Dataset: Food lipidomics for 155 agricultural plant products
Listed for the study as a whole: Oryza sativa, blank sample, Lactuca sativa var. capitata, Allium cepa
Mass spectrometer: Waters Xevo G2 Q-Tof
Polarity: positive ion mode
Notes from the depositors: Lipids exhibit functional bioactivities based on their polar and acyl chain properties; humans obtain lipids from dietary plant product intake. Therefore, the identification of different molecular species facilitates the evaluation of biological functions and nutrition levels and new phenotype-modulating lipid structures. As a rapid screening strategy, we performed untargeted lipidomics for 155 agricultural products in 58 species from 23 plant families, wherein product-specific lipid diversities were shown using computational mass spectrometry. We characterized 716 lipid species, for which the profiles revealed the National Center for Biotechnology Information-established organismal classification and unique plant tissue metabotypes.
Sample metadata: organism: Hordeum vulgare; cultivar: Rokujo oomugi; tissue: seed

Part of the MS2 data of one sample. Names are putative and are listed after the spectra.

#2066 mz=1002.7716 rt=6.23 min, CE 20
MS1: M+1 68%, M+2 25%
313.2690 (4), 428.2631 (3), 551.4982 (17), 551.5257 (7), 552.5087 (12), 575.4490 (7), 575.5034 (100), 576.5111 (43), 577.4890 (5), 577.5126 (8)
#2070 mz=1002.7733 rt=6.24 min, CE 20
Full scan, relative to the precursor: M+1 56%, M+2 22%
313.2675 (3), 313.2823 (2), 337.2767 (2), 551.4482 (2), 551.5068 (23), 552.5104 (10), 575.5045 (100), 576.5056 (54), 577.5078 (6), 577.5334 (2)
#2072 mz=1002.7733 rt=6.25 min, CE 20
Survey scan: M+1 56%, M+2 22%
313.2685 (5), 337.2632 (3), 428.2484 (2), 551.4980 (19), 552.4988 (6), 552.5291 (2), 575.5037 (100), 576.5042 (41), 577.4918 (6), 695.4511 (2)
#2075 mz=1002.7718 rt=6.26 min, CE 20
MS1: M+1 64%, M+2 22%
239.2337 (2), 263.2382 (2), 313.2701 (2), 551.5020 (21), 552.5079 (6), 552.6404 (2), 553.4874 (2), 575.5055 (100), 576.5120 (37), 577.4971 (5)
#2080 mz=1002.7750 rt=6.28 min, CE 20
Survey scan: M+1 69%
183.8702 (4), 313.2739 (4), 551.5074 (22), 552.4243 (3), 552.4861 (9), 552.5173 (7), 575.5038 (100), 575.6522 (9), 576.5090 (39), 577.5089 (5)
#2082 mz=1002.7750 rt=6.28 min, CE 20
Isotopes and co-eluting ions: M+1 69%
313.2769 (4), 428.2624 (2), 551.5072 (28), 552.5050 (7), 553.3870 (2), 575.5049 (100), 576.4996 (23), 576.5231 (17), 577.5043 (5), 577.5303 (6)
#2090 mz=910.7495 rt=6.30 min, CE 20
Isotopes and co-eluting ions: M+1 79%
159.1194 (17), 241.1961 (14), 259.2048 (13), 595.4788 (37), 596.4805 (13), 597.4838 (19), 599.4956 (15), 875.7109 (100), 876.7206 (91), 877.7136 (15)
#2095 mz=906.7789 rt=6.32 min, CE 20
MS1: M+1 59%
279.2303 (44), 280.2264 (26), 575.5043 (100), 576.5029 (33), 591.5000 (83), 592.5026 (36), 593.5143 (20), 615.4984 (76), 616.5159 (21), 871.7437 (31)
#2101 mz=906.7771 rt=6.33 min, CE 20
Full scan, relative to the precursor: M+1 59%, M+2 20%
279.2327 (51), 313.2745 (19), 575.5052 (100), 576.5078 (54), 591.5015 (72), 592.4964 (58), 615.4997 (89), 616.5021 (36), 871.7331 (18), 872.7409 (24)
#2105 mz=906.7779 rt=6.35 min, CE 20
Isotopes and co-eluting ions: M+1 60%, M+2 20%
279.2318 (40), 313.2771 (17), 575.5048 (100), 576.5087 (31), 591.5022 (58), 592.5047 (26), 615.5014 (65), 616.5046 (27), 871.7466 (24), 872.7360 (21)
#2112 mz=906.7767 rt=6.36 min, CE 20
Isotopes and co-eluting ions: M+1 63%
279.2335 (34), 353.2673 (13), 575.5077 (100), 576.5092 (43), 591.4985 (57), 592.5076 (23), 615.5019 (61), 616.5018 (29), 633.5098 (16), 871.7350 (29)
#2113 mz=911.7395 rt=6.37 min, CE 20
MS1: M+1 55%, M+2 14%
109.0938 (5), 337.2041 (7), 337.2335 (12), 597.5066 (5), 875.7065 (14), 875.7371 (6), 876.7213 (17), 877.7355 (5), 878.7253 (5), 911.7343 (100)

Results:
2066 (1002.7716): No confident match or formula.
2070 (1002.7733): No confident match or formula.
2072 (1002.7733): Unknown.
2075 (1002.7718): Unassigned.
2080 (1002.7750): No annotation.
2082 (1002.7750): Unassigned.
2090 (910.7495): Composition C57H100NO7+; not identified further. Likely class: Glycerolipids.
Fragment ions: 241.1961 C18H25+; 259.2048 C18H27O+; 597.4838 C39H65O4+; 875.7109 C57H95O6+ (loss of H2O + NH3)
2095 (906.7789): Composition C55H104NO8+; not identified further. Likely class: Glycerolipids.
Fragment ions: 279.2303 C18H31O2+; 280.2264 C17H30NO2+; 575.5043 C37H67O4+; 576.5029 C36H66NO4+; 591.5000 C37H67O5+; 593.5143 C37H69O5+; 616.5159 C35H70NO7+; 871.7437 C55H99O7+ (loss of H2O + NH3)
2101 (906.7771): Composition C55H104NO8+; not identified further. Likely class: Glycerolipids.
Fragment ions: 279.2327 C18H31O2+; 313.2745 C19H37O3+; 575.5052 C37H67O4+; 591.5015 C37H67O5+; 592.4964 C36H66NO5+; 871.7331 C55H99O7+ (loss of H2O + NH3); 872.7409 C54H98NO7+ (loss of CH6O)
2105 (906.7779): Composition C55H104NO8+; not identified further. Likely class: Glycerolipids. Estimated probability 0.98.
Fragment ions: 279.2318 C18H31O2+; 575.5048 C37H67O4+; 591.5022 C37H67O5+; 872.7360 C54H98NO7+ (loss of CH6O)
2112 (906.7767): Composition C55H104NO8+; not identified further. Likely class: Glycerolipids. Estimated probability 0.98.
Fragment ions: 279.2335 C18H31O2+; 353.2673 C21H37O4+; 575.5077 C37H67O4+; 591.4985 C37H67O5+; 633.5098 C39H69O6+; 871.7350 C55H99O7+ (loss of H2O + NH3)
2113 (911.7395): No confident match or formula.
